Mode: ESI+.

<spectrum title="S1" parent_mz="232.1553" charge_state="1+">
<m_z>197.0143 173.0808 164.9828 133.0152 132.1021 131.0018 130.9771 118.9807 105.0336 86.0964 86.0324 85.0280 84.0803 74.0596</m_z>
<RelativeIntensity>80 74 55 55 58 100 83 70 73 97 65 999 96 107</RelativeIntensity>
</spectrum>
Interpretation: Composition C11H22NO4+; not identified further. Class: Fatty Acyls. RT = 40 s.
Assigned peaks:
- m/z 74.0596 C3H8NO+
- m/z 84.0803 C5H10N+
- m/z 85.0280 C4H5O2+
- m/z 86.0964 C5H12N+
- m/z 105.0336 C7H5O+
- m/z 132.1021 C6H14NO2+
- m/z 173.0808 C8H13O4+

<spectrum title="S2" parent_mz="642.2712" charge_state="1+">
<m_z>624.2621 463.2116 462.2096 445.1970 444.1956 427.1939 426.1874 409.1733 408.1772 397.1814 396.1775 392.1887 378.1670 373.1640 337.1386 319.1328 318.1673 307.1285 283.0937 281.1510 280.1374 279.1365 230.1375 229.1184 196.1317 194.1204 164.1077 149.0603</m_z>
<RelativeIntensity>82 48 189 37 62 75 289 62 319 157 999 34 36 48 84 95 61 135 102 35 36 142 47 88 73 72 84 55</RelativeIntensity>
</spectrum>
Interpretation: Formula only (level 4): C30H44NO12P, [M+H]+. RT = 42 s.
Assigned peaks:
- m/z 149.0603 C9H9O2+
- m/z 164.1077 C10H14NO+
- m/z 196.1317 C11H18NO2+
- m/z 229.1184 C8H22O5P+
- m/z 230.1375 C11H20NO4+
- m/z 307.1285 C13H24O6P+
- m/z 408.1772 C17H31NO8P+
- m/z 624.2621 C30H43NO11P+

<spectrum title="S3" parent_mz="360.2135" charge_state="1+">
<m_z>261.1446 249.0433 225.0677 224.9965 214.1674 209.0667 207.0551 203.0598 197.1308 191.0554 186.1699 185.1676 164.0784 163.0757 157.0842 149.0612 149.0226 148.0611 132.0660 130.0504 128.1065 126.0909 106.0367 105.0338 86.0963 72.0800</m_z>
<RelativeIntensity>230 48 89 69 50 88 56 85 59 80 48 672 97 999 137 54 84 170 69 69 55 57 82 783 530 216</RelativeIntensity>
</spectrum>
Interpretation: C16H30N3O6+; most likely C16H29N3O6 as [M+H]+. No structure assigned. RT = 44 s.
Assigned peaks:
- m/z 72.0800 C4H10N+
- m/z 86.0963 C5H12N+
- m/z 105.0338 C7H5O+
- m/z 126.0909 C7H12NO+
- m/z 128.1065 C7H14NO+
- m/z 130.0504 C5H8NO3+
- m/z 132.0660 C5H10NO3+
- m/z 148.0611 C5H10NO4+
- m/z 149.0226 C8H5O3+
- m/z 149.0612 C9H9O2+
- m/z 163.0757 C10H11O2+
- m/z 191.0554 C7H11O6+
- m/z 197.1308 C15H17+
- m/z 261.1446 C11H21N2O5+
Ranked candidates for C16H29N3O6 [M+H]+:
- Val-Leu-Glu, CC(C)CC(NC(=O)C(N)C(C)C)C(=O)NC(CCC(=O)O)C(=O)O (12%)
- something else (88%)

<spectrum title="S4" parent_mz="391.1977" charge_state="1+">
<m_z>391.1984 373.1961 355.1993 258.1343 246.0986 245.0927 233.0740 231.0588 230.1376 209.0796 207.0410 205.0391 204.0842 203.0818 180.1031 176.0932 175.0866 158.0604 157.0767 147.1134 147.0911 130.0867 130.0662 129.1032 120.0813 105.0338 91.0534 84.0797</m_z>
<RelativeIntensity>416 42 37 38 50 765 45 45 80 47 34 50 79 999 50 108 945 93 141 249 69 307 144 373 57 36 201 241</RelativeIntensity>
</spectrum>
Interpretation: C19H27N4O5+; most likely C19H26N4O5 as [M+H]+. No structure assigned. Class: Carboxylic acids and derivatives. RT = 48 s.
Assigned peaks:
- m/z 84.0797 C5H10N+
- m/z 91.0534 C7H7+
- m/z 120.0813 C8H10N+
- m/z 129.1032 C6H13N2O+
- m/z 130.0662 C9H8N+
- m/z 130.0867 C6H12NO2+
- m/z 147.0911 C9H11N2+
- m/z 147.1134 C6H15N2O2+
- m/z 157.0767 C10H9N2+
- m/z 158.0604 C10H8NO+
- m/z 175.0866 C10H11N2O+
- m/z 176.0932 C7H14NO4+
- m/z 180.1031 C10H14NO2+
- m/z 203.0818 C11H11N2O2+
- m/z 230.1376 C11H20NO4+
- m/z 245.0927 C13H13N2O3+
- m/z 391.1984 C19H27N4O5+ precursor
Ranked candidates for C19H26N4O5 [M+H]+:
- NCCCCC(NC(=O)CC1NC(=O)C(Cc2ccccc2)NC1=O)C(=O)O (in silico) (19%)
- something else (81%)

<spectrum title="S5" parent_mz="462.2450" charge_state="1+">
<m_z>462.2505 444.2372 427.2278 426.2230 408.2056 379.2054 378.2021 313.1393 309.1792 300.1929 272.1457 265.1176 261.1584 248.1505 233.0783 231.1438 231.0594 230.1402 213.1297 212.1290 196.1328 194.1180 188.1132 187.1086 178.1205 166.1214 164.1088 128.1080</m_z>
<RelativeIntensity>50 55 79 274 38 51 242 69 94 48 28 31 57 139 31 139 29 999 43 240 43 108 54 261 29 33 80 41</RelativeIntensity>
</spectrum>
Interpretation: C20H36N3O9+; most likely C20H35N3O9 as [M+H]+. No structure assigned. Class: Carboxylic acids and derivatives. RT = 53 s.
Assigned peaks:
- m/z 128.1080 C7H14NO+
- m/z 164.1088 C10H14NO+
- m/z 187.1086 C8H15N2O3+
- m/z 194.1180 C11H16NO2+
- m/z 196.1328 C11H18NO2+
- m/z 212.1290 C11H18NO3+
- m/z 230.1402 C11H20NO4+
- m/z 248.1505 C11H22NO5+
- m/z 300.1929 C14H26N3O4+
- m/z 309.1792 C16H25N2O4+
- m/z 313.1393 C14H21N2O6+
- m/z 378.2021 C19H28N3O5+
- m/z 426.2230 C20H32N3O7+
- m/z 444.2372 C20H34N3O8+
Ranked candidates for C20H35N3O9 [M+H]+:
- CCC(C)C(NCC(=O)C(O)C(O)C(O)CO)C(=O)N1CCCC1C(=O)NC(C)C(=O)O (in silico) (9%)
- CC(C)CC(NCC(=O)C(O)C(O)C(O)CO)C(=O)N1CCCC1C(=O)NC(C)C(=O)O (in silico) (9%)
- something else (82%)

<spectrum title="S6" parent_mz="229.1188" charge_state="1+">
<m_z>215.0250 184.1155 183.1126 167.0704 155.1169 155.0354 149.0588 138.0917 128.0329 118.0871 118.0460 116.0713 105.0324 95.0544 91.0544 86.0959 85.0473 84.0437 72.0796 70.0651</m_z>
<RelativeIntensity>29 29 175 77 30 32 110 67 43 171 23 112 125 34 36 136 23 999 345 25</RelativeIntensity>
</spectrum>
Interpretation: C10H17N2O4+; most likely C10H16N2O4 as [M+H]+. No structure assigned. Class: Carboxylic acids and derivatives. RT = 56 s.
Assigned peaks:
- m/z 72.0796 C4H10N+
- m/z 84.0437 C4H6NO+
- m/z 86.0959 C5H12N+
- m/z 105.0324 C7H5O+
- m/z 116.0713 C5H10NO2+
- m/z 118.0871 C5H12NO2+
- m/z 128.0329 C5H6NO3+
- m/z 138.0917 C8H12NO+
- m/z 149.0588 C9H9O2+
- m/z 167.0704 C9H11O3+
- m/z 183.1126 C9H15N2O2+
Ranked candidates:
- Pyroglutamylvaline, CC(C)C(NC(=O)C1CCC(=O)N1)C(=O)O as [M+H]+ (8%)
- H-glu-val-oh, CC(C)C(NC(=O)C(N)CCC(=O)O)C(=O)O as [M+H-H2O]+ (5%)
- something else (87%)

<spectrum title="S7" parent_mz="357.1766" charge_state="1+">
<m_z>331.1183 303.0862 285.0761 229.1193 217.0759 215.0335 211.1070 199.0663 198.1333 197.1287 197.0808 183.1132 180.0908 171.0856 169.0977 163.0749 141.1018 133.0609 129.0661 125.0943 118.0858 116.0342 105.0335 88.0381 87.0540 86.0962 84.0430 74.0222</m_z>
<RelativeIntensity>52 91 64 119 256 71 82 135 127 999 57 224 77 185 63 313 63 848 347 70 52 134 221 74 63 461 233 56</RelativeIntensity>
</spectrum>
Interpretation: C15H25N4O6+; most likely C15H24N4O6 as [M+H]+. No structure assigned. RT = 60 s.
Assigned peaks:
- m/z 86.0962 C5H12N+
- m/z 87.0540 C3H7N2O+
- m/z 105.0335 C7H5O+
- m/z 116.0342 C4H6NO3+
- m/z 118.0858 C5H12NO2+
- m/z 129.0661 C5H9N2O2+
- m/z 133.0609 C4H9N2O3+
- m/z 141.1018 C7H13N2O+
- m/z 163.0749 C10H11O2+
- m/z 169.0977 C8H13N2O2+
- m/z 171.0856 C6H11N4O2+
- m/z 183.1132 C9H15N2O2+
- m/z 197.0808 C10H13O4+
- m/z 197.1287 C10H17N2O2+
- m/z 211.1070 C10H15N2O3+
- m/z 229.1193 C10H17N2O4+
Ranked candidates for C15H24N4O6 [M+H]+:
- CCC(C)C(NC(=O)C1CCC(=O)N1)C(=O)NC(CC(N)=O)C(=O)O (in silico) (16%)
- CC(C)CC(NC(=O)C1CCC(=O)N1)C(=O)NC(CC(N)=O)C(=O)O (in silico) (4%)
- something else (80%)

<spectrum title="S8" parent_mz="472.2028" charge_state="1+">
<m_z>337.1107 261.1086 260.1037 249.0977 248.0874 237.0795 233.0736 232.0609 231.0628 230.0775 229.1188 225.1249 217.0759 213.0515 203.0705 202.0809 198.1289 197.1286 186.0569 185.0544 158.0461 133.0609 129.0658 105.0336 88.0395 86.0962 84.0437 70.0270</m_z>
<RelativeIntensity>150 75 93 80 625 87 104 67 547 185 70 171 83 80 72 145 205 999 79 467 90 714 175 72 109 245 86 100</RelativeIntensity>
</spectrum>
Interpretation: C19H30N5O9+; most likely C19H29N5O9 as [M+H]+. No structure assigned. RT = 70 s.
Assigned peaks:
- m/z 84.0437 C4H6NO+
- m/z 86.0962 C5H12N+
- m/z 88.0395 C3H6NO2+
- m/z 105.0336 C7H5O+
- m/z 129.0658 C5H9N2O2+
- m/z 133.0609 C4H9N2O3+
- m/z 185.0544 C7H9N2O4+
- m/z 197.1286 C10H17N2O2+
- m/z 198.1289 C14H16N+
- m/z 202.0809 C7H12N3O4+
- m/z 203.0705 C12H11O3+
- m/z 213.0515 C8H9N2O5+
- m/z 229.1188 C10H17N2O4+
- m/z 230.0775 C8H12N3O5+
- m/z 237.0795 C13H9N4O+
- m/z 248.0874 C8H14N3O6+
- m/z 260.1037 C13H14N3O3+
- m/z 261.1086 C10H17N2O6+

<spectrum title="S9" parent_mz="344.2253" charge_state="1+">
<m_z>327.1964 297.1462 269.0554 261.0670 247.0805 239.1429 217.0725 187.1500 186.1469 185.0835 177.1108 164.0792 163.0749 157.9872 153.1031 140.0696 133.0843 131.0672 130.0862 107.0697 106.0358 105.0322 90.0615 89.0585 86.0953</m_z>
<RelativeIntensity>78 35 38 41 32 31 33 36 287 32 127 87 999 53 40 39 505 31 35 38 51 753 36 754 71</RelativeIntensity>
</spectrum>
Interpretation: Composition C14H34NO8+; not identified further. Class: Organooxygen compounds. RT = 158 s.
Assigned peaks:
- m/z 89.0585 C4H9O2+
- m/z 105.0322 C7H5O+
- m/z 133.0843 C6H13O3+
- m/z 163.0749 C10H11O2+
- m/z 177.1108 C8H17O4+
- m/z 186.1469 C10H20NO2+

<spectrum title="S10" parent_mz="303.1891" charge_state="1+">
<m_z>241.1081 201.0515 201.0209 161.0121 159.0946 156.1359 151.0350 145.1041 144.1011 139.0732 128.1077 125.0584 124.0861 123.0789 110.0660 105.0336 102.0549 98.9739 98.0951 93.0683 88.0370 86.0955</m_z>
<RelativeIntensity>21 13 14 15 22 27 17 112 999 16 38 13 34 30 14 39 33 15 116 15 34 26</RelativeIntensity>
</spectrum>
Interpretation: C14H27N2O5+; most likely C14H26N2O5 as [M+H]+. No structure assigned. Class: Carboxylic acids and derivatives. RT = 162 s.
Assigned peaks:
- m/z 98.0951 C6H12N+
- m/z 144.1011 C7H14NO2+

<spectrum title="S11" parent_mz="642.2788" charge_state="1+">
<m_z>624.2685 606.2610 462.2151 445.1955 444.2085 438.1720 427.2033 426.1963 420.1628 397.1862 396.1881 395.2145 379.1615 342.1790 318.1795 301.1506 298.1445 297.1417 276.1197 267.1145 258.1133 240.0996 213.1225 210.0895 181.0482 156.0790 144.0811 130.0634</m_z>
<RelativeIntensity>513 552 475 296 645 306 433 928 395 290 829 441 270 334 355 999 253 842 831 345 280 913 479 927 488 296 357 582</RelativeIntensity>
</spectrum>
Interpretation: C29H44N3O13+; most likely C29H43N3O13 as [M+H]+. No structure assigned. Class: Carboxylic acids and derivatives. RT = 190 s.
Assigned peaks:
- m/z 130.0634 C9H8N+
- m/z 144.0811 C10H10N+
- m/z 156.0790 C11H10N+
- m/z 213.1225 C10H17N2O3+
- m/z 258.1133 C15H16NO3+
- m/z 301.1506 C11H25O9+
- m/z 318.1795 C17H24N3O3+
- m/z 379.1615 C16H27O10+
- m/z 396.1881 C16H30NO10+
- m/z 426.1963 C17H32NO11+
- m/z 606.2610 C29H40N3O11+
- m/z 624.2685 C29H42N3O12+

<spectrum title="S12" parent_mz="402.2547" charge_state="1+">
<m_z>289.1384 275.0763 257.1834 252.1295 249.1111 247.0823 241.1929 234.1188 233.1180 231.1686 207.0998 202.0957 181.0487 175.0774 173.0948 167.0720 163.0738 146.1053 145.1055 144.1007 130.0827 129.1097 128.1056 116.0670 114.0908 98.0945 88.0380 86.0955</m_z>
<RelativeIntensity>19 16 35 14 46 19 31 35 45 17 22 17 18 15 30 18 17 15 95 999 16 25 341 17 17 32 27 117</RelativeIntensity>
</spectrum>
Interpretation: C19H36N3O6+; most likely C19H35N3O6 as [M+H]+. No structure assigned. RT = 196 s.
Assigned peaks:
- m/z 86.0955 C5H12N+
- m/z 128.1056 C7H14NO+
- m/z 144.1007 C7H14NO2+

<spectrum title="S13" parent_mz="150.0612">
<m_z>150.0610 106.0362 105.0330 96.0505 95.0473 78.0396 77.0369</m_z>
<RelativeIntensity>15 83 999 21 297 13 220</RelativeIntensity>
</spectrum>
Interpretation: Unassigned. RT = 223 s

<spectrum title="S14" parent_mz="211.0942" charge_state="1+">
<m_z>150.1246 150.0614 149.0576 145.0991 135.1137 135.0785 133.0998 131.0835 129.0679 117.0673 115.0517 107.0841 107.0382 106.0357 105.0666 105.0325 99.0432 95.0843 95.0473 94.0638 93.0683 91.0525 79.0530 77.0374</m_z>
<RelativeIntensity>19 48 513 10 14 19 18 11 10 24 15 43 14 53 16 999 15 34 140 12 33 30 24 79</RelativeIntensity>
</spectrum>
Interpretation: C11H15O4+; most likely C11H14O4 as [M+H]+. No structure assigned. Class: Benzene and substituted derivatives. RT = 249 s.
Assigned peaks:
- m/z 77.0374 C6H5+
- m/z 95.0473 C6H7O+
- m/z 105.0325 C7H5O+
- m/z 107.0841 C8H11+
Ranked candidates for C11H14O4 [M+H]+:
- 2-(2-Hydroxyethoxy)ethyl benzoate, O=C(OCCOCCO)c1ccccc1 (34%)
- something else (66%)

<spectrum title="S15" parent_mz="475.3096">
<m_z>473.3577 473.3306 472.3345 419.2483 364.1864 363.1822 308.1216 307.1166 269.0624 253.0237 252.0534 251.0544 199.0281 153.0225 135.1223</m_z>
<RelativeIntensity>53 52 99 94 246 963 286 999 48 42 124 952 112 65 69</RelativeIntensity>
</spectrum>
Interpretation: Not annotated. RT = 493 s

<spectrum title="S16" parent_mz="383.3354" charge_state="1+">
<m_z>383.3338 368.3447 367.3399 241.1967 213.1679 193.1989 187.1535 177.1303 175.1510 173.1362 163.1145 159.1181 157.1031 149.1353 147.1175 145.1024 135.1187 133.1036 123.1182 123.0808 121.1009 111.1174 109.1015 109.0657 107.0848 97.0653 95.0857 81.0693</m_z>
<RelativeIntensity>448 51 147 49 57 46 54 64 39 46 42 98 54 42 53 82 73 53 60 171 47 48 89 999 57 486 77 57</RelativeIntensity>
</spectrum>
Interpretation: Composition C27H43O+; not identified further. Class: Steroids and steroid derivatives. RT = 617 s.
Assigned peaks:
- m/z 81.0693 C6H9+
- m/z 95.0857 C7H11+
- m/z 97.0653 C6H9O+
- m/z 107.0848 C8H11+
- m/z 109.0657 C7H9O+
- m/z 109.1015 C8H13+
- m/z 111.1174 C8H15+
- m/z 121.1009 C9H13+
- m/z 123.0808 C8H11O+
- m/z 123.1182 C9H15+
- m/z 145.1024 C11H13+
- m/z 147.1175 C11H15+
- m/z 159.1181 C12H15+
- m/z 241.1967 C18H25+
- m/z 383.3338 C27H43O+ precursor
Ranked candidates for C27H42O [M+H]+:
- CC(C)=CCCC(C)C1CCC2C3CC=C4CC(=O)CCC4(C)C3CCC12C (30%)
- CCC(C)C=CC(C)C1CCC2C3CCC4=CC(=O)CCC4(C)C3CCC12C (6%)
- something else (64%)

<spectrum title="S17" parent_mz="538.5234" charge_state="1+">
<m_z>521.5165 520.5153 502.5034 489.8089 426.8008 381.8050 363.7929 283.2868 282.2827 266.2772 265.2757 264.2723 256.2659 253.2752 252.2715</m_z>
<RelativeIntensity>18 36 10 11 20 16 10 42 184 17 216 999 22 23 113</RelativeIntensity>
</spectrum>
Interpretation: C34H67NO3, seen as [M+H]+: Cer 18:1;O2/16:0. Double-bond positions are not determined. Class: ceramide. RT = 646 s.
Assigned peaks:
- m/z 256.2659 C16H34NO+

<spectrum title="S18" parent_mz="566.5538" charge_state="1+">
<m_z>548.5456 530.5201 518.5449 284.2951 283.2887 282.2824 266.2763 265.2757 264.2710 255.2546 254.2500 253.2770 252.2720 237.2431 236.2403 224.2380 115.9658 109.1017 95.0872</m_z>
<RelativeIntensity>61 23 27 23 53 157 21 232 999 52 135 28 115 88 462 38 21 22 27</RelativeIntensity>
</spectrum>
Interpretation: [M+H]+ of Cer 36:1;O2, C36H71NO3 (rule-based lipid annotation). RT = 695 s.
Assigned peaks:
- m/z 254.2500 C16H32NO+
- m/z 264.2710 C18H34N+
- m/z 548.5456 C36H70NO2+

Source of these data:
Organism: Homo sapiens
Mass spectrometer: maXis
Preparation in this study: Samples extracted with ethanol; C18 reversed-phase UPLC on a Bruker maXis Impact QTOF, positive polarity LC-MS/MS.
Material: feces
Method: C18 RP-UPLC maXis Impact positive mode
Clinical group: healthy late preterm infant
